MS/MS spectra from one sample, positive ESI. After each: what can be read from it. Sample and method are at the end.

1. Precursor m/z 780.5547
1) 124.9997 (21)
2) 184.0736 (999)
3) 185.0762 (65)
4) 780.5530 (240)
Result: Likely formula C44H78NO8P ([M+H]+, ion C44H79NO8P+). Likely class: Glycerophospholipids. (p = 1.00). Retention time: 677 s.
Annotated peaks: 780.5530 C44H79NO8P+ precursor; 184.0736 C5H15NO4P+

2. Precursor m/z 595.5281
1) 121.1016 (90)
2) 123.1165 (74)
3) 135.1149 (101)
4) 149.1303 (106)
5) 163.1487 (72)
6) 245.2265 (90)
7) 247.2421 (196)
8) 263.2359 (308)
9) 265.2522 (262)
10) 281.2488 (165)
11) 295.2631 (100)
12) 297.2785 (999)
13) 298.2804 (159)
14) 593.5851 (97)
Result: Likely formula C37H70O5 ([M+H]+, ion C37H71O5+). Likely class: Fatty Acyls. (p = 0.93). Retention time: 649 s.
Annotated peaks: 297.2785 C19H37O2+; 295.2631 C19H35O2+; 265.2522 C18H33O+; 263.2359 C18H31O+; 247.2421 C18H31+; 245.2265 C18H29+; 123.1165 C9H15+; 121.1016 C9H13+

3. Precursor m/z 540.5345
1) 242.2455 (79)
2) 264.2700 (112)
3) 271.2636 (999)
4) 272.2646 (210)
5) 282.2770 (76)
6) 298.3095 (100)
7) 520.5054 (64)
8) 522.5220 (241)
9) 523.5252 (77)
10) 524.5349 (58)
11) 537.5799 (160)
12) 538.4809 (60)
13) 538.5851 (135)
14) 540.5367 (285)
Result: Composition C34H70NO3+; not identified further. (p = 0.93). Retention time: 684 s.
Annotated peaks: 540.5367 C34H70NO3+ precursor; 522.5220 C34H68NO2+; 298.3095 C19H40NO+; 282.2770 C18H36NO+; 271.2636 C17H35O2+

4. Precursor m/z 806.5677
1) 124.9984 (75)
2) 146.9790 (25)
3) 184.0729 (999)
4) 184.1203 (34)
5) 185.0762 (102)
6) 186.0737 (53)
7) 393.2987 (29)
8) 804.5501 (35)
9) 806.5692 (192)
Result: Likely formula C46H80NO8P ([M+H]+, ion C46H81NO8P+). Likely class: Glycerophospholipids. (p = 0.91). Retention time: 671 s.
Annotated peaks: 806.5692 C46H81NO8P+ precursor; 184.0729 C5H15NO4P+

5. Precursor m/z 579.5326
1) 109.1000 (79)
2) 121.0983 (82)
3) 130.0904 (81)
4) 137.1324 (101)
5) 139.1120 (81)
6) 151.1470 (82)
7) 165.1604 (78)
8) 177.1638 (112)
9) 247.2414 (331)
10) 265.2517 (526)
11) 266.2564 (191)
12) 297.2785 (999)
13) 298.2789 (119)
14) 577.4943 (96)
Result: Composition C37H71O4+; not identified further. Likely class: Fatty Acyls. (p = 0.99). Retention time: 624 s.
Annotated peaks: 297.2785 C19H37O2+; 265.2517 C18H33O+; 247.2414 C18H31+; 177.1638 C13H21+; 151.1470 C11H19+; 139.1120 C9H15O+; 137.1324 C10H17+; 109.1000 C8H13+

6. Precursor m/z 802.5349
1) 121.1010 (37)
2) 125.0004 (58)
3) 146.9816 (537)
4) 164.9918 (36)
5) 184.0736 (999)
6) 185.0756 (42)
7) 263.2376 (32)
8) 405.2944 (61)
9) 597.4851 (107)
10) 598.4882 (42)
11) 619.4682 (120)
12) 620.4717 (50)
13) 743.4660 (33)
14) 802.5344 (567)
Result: Composition C44H78NNaO8P+; not identified further. Likely class: Glycerophospholipids. Another ion of the same compound would help confirm this. (p = 0.94). Retention time: 609 s.
Annotated peaks: 802.5344 C44H78NNaO8P+ precursor; 405.2944 C23H42NaO4+; 146.9816 C2H5NaO4P+

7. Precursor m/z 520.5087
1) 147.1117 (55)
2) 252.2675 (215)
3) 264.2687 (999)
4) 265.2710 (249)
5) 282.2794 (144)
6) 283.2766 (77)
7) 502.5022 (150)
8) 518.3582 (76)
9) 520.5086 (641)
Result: Lipid: Cer 18:1;O2/16:0 (C34H67NO3, [M+H-H2O]+). Double-bond positions are not determined. Retention time: 608 s.
Annotated peaks: 520.5086 C34H66NO2+ precursor; 282.2794 C18H36NO+; 264.2687 C18H34N+; 252.2675 C17H34N+

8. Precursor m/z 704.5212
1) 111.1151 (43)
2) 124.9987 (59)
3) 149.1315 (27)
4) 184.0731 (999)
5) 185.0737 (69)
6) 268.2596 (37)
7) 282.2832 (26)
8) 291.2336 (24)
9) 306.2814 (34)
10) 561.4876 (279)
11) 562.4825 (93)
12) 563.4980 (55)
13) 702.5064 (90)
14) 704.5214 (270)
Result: Composition C38H75NO8P+; not identified further. Likely class: Glycerophospholipids. (p = 1.00). Retention time: 633 s.
Annotated peaks: 704.5214 C38H75NO8P+ precursor; 562.4825 C35H64NO4+; 561.4876 C36H65O4+; 184.0731 C5H15NO4P+; 124.9987 C2H6O4P+

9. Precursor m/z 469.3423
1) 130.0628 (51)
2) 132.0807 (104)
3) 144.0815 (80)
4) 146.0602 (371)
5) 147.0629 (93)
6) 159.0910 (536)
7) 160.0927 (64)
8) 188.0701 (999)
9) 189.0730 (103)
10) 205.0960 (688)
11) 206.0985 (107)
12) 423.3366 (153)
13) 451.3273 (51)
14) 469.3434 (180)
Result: Likely formula C29H44N2O3 ([M+H]+, ion C29H45N2O3+). Likely class: Carboxylic acids and derivatives. (p = 0.98). Retention time: 583 s.
Annotated peaks: 469.3434 C29H45N2O3+ precursor; 423.3366 C28H43N2O+; 205.0960 C11H13N2O2+; 188.0701 C11H10NO2+; 159.0910 C10H11N2+; 146.0602 C9H8NO+; 132.0807 C9H10N+

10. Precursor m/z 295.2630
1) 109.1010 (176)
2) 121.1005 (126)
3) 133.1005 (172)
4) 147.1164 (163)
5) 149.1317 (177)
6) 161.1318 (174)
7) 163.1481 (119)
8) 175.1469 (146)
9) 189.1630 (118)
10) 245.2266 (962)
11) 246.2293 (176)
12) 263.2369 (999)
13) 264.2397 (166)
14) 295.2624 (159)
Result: Composition C19H35O2+; not identified further. Likely class: Fatty Acyls. May be an in-source fragment. (p = 1.00). Retention time: 652 s.
Annotated peaks: 295.2624 C19H35O2+ precursor; 263.2369 C18H31O+; 245.2266 C18H29+; 163.1481 C12H19+; 161.1318 C12H17+; 149.1317 C11H17+; 147.1164 C11H15+; 133.1005 C10H13+; 121.1005 C9H13+; 109.1010 C8H13+

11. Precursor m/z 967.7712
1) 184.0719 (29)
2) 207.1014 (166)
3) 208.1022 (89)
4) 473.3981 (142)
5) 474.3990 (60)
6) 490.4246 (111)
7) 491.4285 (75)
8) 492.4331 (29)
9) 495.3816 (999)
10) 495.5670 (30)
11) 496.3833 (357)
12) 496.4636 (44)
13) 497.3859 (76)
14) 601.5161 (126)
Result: Composition C62H104NaO6+; not identified further. Likely class: Prenol lipids. (p = 0.94). Retention time: 618 s.
Annotated peaks: 491.4285 C28H59O6+; 473.3981 C31H53O3+; 207.1014 C12H15O3+

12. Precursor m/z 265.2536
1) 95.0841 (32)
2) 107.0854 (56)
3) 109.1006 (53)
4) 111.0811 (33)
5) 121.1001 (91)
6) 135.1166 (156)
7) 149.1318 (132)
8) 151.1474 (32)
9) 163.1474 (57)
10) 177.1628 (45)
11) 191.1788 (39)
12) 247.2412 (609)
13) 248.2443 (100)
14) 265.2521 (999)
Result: Composition C18H33O+; not identified further. Likely class: Fatty Acyls. (p = 1.00). Retention time: 573 s.
Annotated peaks: 265.2521 C18H33O+ precursor; 247.2412 C18H31+; 191.1788 C14H23+; 177.1628 C13H21+; 163.1474 C12H19+; 151.1474 C11H19+; 149.1318 C11H17+; 135.1166 C10H15+; 121.1001 C9H13+; 109.1006 C8H13+; 107.0854 C8H11+

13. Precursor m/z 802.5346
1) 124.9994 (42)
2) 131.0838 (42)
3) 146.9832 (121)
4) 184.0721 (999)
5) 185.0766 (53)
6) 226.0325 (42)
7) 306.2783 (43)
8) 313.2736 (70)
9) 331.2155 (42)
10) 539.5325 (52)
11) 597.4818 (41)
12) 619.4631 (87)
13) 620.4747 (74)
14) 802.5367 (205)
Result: Composition C44H78NNaO8P+; not identified further. Likely class: Glycerophospholipids. Another ion of the same compound would help confirm this. (p = 0.96). Retention time: 680 s.
Annotated peaks: 802.5367 C44H78NNaO8P+ precursor; 620.4747 C35H68NNaO4P+; 313.2736 C19H37O3+; 306.2783 C20H36NO+; 146.9832 C4H4O4P+

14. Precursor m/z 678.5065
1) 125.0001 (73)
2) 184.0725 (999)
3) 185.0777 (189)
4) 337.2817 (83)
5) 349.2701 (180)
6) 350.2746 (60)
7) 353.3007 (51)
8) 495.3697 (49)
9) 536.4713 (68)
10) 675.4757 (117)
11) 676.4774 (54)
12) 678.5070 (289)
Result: [M+H]+ of PC 28:0, C36H72NO8P (rule-based lipid annotation). Retention time: 613 s.
Annotated peaks: 678.5070 C36H73NO8P+ precursor; 184.0725 C5H15NO4P+; 125.0001 C2H6O4P+

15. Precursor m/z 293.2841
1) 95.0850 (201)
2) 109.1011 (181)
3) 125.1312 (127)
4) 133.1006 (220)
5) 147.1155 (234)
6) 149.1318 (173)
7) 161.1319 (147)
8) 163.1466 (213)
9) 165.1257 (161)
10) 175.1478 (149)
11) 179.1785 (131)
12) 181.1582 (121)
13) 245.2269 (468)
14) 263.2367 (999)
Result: Composition C20H37O+; not identified further. (p = 0.96). Retention time: 658 s.
Annotated peaks: 263.2367 C18H31O+; 245.2269 C18H29+; 181.1582 C12H21O+; 179.1785 C13H23+; 161.1319 C12H17+; 149.1318 C11H17+; 147.1155 C11H15+; 133.1006 C10H13+; 125.1312 C9H17+; 109.1011 C8H13+; 95.0850 C7H11+

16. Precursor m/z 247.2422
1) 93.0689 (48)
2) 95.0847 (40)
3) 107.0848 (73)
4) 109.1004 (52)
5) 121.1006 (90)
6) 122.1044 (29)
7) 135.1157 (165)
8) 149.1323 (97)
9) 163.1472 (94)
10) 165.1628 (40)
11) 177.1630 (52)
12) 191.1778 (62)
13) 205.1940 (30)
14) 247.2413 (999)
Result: Composition C18H31+; not identified further. (p = 1.00). Retention time: 573 s.
Annotated peaks: 247.2413 C18H31+ precursor; 205.1940 C15H25+; 177.1630 C13H21+; 165.1628 C12H21+; 163.1472 C12H19+; 149.1323 C11H17+; 135.1157 C10H15+; 121.1006 C9H13+; 109.1004 C8H13+; 107.0848 C8H11+; 95.0847 C7H11+; 93.0689 C7H9+

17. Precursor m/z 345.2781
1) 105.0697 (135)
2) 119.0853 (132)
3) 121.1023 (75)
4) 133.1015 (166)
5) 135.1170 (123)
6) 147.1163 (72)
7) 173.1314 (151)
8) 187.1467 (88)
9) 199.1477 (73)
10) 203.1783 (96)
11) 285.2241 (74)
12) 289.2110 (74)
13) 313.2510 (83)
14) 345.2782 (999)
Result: Composition C23H37O2+; not identified further. (p = 0.93). Retention time: 648 s.
Annotated peaks: 345.2782 C23H37O2+ precursor; 313.2510 C22H33O+; 203.1783 C15H23+; 199.1477 C15H19+; 187.1467 C14H19+; 173.1314 C13H17+; 147.1163 C11H15+; 135.1170 C10H15+; 133.1015 C10H13+; 119.0853 C9H11+; 105.0697 C8H9+

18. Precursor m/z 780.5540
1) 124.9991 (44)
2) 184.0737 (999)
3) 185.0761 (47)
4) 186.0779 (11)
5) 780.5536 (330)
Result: Likely formula C44H78NO8P ([M+H]+, ion C44H79NO8P+). Likely class: Glycerophospholipids. (p = 1.00). Retention time: 615 s.
Annotated peaks: 780.5536 C44H79NO8P+ precursor; 184.0737 C5H15NO4P+; 124.9991 C2H6O4P+

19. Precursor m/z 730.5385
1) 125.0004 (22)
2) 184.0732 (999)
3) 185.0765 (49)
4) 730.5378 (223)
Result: Likely formula C40H76NO8P ([M+H]+, ion C40H77NO8P+). Likely class: Glycerophospholipids. (p = 0.94). Retention time: 663 s.
Annotated peaks: 730.5378 C40H77NO8P+ precursor; 184.0732 C5H15NO4P+

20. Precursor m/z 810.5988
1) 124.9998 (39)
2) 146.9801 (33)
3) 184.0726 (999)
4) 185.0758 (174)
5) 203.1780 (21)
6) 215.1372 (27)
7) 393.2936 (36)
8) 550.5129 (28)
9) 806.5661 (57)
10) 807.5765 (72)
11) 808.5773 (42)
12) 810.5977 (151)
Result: Likely formula C46H84NO8P ([M+H]+, ion C46H85NO8P+). Likely class: Glycerophospholipids. (p = 0.98). Retention time: 671 s.
Annotated peaks: 810.5977 C46H85NO8P+ precursor; 184.0726 C5H15NO4P+

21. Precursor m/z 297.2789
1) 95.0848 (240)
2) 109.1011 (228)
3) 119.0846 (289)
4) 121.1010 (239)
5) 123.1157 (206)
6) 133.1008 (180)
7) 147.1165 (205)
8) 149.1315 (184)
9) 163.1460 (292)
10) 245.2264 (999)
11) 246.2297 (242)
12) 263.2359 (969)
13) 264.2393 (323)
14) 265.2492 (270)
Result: Composition C19H37O2+; not identified further. (p = 0.99). Retention time: 655 s.
Annotated peaks: 263.2359 C18H31O+; 245.2264 C18H29+; 149.1315 C11H17+; 147.1165 C11H15+; 133.1008 C10H13+; 123.1157 C9H15+; 121.1010 C9H13+; 119.0846 C9H11+; 109.1011 C8H13+; 95.0848 C7H11+

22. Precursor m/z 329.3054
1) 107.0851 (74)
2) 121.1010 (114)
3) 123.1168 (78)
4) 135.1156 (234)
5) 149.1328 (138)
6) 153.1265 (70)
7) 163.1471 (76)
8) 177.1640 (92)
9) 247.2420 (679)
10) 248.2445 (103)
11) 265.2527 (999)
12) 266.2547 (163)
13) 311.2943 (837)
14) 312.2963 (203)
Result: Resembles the [M+H]+ spectrum of Methyl 12-hydroxyoctadecanoate (CCCCCCC(O)CCCCCCCCCCC(=O)OC, m/z 315.2894); the precursor differs by +CH2. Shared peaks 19, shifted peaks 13. That gives C20H40O3 ([M+H]+). Suggests one more CH2 (methylated form or homolog). The formula is firmer than the structure. Retention time: 600 s.
Annotated peaks: 311.2943 C20H39O2+; 265.2527 C18H33O+; 247.2420 C18H31+; 177.1640 C13H21+; 163.1471 C12H19+; 153.1265 C10H17O+; 149.1328 C11H17+; 135.1156 C10H15+; 123.1168 C9H15+; 121.1010 C9H13+; 107.0851 C8H11+

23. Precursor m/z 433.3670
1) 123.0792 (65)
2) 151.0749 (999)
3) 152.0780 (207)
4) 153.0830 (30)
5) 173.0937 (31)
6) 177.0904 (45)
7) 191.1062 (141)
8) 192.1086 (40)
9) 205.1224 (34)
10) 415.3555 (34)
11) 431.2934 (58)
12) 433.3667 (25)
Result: Likely formula C28H48O3 ([M+H]+, ion C28H49O3+). Likely class: Prenol lipids. (p = 0.96). Retention time: 630 s.
Annotated peaks: 433.3667 C28H49O3+ precursor; 191.1062 C12H15O2+; 177.0904 C11H13O2+; 151.0749 C9H11O2+; 123.0792 C8H11O+
Chance of each structure for C28H48O3 [M+H]+: 13'-Hydroxy-gamma-tocopherol, Cc1c(O)cc2c(c1C)OC(C)(CCCC(C)CCCC(C)CCCC(C)CO)CC2 0.30; Cc1cc(O)c(C)c2c1OC(C)(CCCC(C)CCCC(C)CCCC(C)CO)CC2 (in silico) 0.04; other 0.66

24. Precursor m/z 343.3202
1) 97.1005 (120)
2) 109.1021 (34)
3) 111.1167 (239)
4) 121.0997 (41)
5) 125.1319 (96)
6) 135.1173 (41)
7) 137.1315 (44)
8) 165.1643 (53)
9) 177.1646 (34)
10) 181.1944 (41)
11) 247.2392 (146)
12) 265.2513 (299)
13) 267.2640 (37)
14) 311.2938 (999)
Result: Likely formula C21H42O3 ([M+H]+, ion C21H43O3+). (p = 0.97). Retention time: 599 s.
Annotated peaks: 311.2938 C20H39O2+; 265.2513 C18H33O+; 181.1944 C13H25+; 165.1643 C12H21+; 137.1315 C10H17+; 135.1173 C10H15+; 125.1319 C9H17+; 111.1167 C8H15+; 97.1005 C7H13+

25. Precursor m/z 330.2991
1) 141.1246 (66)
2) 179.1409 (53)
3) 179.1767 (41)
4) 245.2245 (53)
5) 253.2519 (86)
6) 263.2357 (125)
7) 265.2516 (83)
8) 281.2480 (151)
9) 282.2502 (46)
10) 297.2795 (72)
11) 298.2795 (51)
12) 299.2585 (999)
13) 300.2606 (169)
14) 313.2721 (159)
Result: Likely formula C19H36O3 ([M+NH4]+, ion C19H40NO3+). Likely class: Fatty Acyls. (p = 0.94). Retention time: 592 s.
Annotated peaks: 313.2721 C19H37O3+; 299.2585 C18H35O3+; 281.2480 C18H33O2+; 265.2516 C18H33O+; 263.2357 C18H31O+; 253.2519 C17H33O+; 245.2245 C18H29+
Chance of each structure for C19H36O3 [M+NH4]+: Methyl 10-oxooctadecanoate, CCCCCCCCC(=O)CCCCCCCCC(=O)OC 0.26; Methyl 12-oxooctadecanoate, CCCCCCC(=O)CCCCCCCCCCC(=O)OC 0.05; Methyl 9-oxooctadecanoate, CCCCCCCCCC(=O)CCCCCCCC(=O)OC 0.03; other 0.66

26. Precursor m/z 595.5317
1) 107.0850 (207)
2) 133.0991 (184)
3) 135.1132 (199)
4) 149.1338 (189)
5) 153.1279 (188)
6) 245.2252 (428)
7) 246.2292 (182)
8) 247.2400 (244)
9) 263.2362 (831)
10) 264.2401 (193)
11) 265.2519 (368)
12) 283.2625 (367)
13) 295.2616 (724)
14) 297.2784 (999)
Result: Composition C37H71O5+; not identified further. Likely class: Fatty Acyls. (p = 0.96). Retention time: 607 s.
Annotated peaks: 297.2784 C19H37O2+; 295.2616 C19H35O2+; 283.2625 C18H35O2+; 265.2519 C18H33O+; 263.2362 C18H31O+; 247.2400 C18H31+; 245.2252 C18H29+; 153.1279 C10H17O+; 107.0850 C8H11+

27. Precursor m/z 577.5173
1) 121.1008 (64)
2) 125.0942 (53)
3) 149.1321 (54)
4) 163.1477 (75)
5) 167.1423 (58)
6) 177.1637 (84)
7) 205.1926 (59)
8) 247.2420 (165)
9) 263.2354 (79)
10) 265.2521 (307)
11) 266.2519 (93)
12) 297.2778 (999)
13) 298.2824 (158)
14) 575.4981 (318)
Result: Composition C37H69O4+; not identified further. Likely class: Fatty Acyls. (p = 0.99). Retention time: 651 s.
Annotated peaks: 297.2778 C19H37O2+; 265.2521 C18H33O+; 263.2354 C18H31O+; 247.2420 C18H31+; 177.1637 C13H21+; 167.1423 C11H19O+; 163.1477 C12H19+; 149.1321 C11H17+; 121.1008 C9H13+

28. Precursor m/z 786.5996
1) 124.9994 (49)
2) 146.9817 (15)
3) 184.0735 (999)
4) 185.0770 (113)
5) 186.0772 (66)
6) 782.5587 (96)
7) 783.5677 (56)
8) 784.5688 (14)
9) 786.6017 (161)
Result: Fragments are those of a phosphatidylcholine. Mass fits PC 36:2, C44H84NO8P, as [M+H]+. Retention time: 686 s.
Annotated peaks: 786.6017 C44H85NO8P+ precursor; 184.0735 C5H15NO4P+; 124.9994 C2H6O4P+

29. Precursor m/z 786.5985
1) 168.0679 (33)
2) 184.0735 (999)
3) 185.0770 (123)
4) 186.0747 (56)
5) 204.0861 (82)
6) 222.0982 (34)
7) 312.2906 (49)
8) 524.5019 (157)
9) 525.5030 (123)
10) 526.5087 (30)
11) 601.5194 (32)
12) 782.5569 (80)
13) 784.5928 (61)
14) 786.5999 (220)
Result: Level 3: PC 36:2 | C44H84NO8P | [M+H]+. Sum composition; the individual chains are not resolved. Retention time: 655 s.
Annotated peaks: 525.5030 C37H65O+; 524.5019 C33H66NO3+; 312.2906 C19H38NO2+; 204.0861 C8H14NO5+; 186.0747 C8H12NO4+; 184.0735 C5H15NO4P+

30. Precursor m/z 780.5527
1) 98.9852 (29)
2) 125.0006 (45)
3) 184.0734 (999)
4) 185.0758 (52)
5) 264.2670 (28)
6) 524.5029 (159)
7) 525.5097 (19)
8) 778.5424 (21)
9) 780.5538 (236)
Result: Level 3: PC 36:5 | C44H78NO8P | [M+H]+. Only the total of carbons and double bonds is known. Retention time: 636 s.
Annotated peaks: 780.5538 C44H79NO8P+ precursor; 524.5029 C33H66NO3+; 184.0734 C5H15NO4P+

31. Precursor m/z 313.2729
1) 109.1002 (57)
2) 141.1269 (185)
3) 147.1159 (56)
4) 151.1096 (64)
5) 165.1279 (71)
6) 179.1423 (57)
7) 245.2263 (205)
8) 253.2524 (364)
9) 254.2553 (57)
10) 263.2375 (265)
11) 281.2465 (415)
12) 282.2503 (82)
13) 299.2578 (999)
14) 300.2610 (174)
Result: Likely formula C19H36O3 ([M+H]+, ion C19H37O3+). Likely class: Fatty Acyls. (p = 0.93). Retention time: 588 s.
Annotated peaks: 299.2578 C18H35O3+; 281.2465 C18H33O2+; 263.2375 C18H31O+; 253.2524 C17H33O+; 245.2263 C18H29+; 165.1279 C11H17O+; 147.1159 C11H15+; 141.1269 C9H17O+; 109.1002 C8H13+
Chance of each structure for C19H36O3 [M+H]+: Methyl 10-oxooctadecanoate, CCCCCCCCC(=O)CCCCCCCCC(=O)OC 0.44; other 0.56

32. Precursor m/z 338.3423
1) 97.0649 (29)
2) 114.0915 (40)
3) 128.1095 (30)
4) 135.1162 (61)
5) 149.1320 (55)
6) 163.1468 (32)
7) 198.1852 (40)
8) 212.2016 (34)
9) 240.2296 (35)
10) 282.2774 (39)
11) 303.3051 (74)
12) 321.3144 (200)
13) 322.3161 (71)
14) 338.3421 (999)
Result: Likely formula C22H43NO ([M+H]+, ion C22H44NO+). Likely class: Fatty Acyls. (p = 0.95). Retention time: 673 s.
Annotated peaks: 338.3421 C22H44NO+ precursor; 321.3144 C22H41O+; 303.3051 C22H39+; 282.2774 C18H36NO+; 198.1852 C12H24NO+; 163.1468 C12H19+; 149.1320 C11H17+; 135.1162 C10H15+; 114.0915 C6H12NO+; 97.0649 C6H9O+

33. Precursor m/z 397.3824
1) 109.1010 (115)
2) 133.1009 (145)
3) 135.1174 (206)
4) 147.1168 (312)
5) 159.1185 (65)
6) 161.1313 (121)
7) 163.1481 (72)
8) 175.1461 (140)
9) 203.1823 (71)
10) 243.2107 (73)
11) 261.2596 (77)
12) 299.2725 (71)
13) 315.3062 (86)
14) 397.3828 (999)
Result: Composition C29H49+; not identified further. Likely class: Steroids and steroid derivatives. (p = 0.99). Retention time: 687 s.
Annotated peaks: 397.3828 C29H49+ precursor; 299.2725 C22H35+; 243.2107 C18H27+; 163.1481 C12H19+; 161.1313 C12H17+; 147.1168 C11H15+; 135.1174 C10H15+; 133.1009 C10H13+; 109.1010 C8H13+
Chance of each structure for C29H52O2 [M+H-2H2O]+: CCC(CCC(C)C1CCC2C3CCC4CC(O)CCC4(C)C3CC(O)C12C)C(C)C 0.06; Stigmastane-3,6-diol, CCC(CCC(C)C1CCC2C3CC(O)C4CC(O)CCC4(C)C3CCC12C)C(C)C 0.05; other 0.89

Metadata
Organism or sample type: Homo sapiens
Acquired on: maXis
Study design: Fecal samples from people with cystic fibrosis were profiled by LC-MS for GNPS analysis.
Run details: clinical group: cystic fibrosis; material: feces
Dataset: CF Fecal study
